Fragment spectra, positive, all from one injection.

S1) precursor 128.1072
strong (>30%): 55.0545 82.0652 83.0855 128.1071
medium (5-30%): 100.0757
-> Ion formula C7H14NO+; adduct and structure open. RT 262 s.
Candidates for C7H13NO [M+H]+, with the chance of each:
  0.42 N-Cyclohexylformamide, O=CNC1CCCCC1
  0.58 none of these
Peak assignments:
  128.1071 C7H14NO+ (precursor)
  100.0757 C5H10NO+
  83.0855 C6H11+
  82.0652 C5H8N+
  55.0545 C4H7+

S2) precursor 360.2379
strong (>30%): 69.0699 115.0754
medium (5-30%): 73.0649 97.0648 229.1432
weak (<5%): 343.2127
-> Tentative composition C18H34NO6+. RT 411 s.
Peak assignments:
  229.1432 C12H21O4+
  115.0754 C6H11O2+
  97.0648 C6H9O+
  73.0649 C4H9O+
  69.0699 C5H9+

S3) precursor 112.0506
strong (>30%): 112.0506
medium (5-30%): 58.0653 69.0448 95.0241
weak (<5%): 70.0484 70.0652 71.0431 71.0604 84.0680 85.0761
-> Likely formula C4H5N3O ([M+H]+, ion C4H6N3O+). Class: Diazines. RT 550 s.
Candidates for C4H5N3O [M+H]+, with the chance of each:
  0.36 Cytosine, N=c1ccnc(O)[nH]1
  0.06 4-methanimidoyl-1,3-dihydroimidazol-2-one, N=Cc1c[nH]c(=O)[nH]1
  0.05 Isocytosine, Nc1nc(=O)cc[nH]1
  0.53 none of these
Peak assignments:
  112.0506 C4H6N3O+ (precursor)
  95.0241 C4H3N2O+
  69.0448 C3H5N2+

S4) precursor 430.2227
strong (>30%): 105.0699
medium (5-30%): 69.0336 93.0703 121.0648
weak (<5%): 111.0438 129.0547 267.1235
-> The ion is best explained as C24H32NO6+. RT 374 s.
Peak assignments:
  121.0648 C8H9O+
  105.0699 C8H9+
  93.0703 C7H9+
  69.0336 C4H5O+

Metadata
MS platform: Q Exactive
Study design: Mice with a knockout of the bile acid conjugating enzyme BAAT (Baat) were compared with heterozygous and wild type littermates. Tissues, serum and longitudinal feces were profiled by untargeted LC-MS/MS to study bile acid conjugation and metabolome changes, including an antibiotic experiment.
Run type: blank
Dataset: BAAT knockout mouse metabolome
Keywords: Mouse, bile acid, BAAT
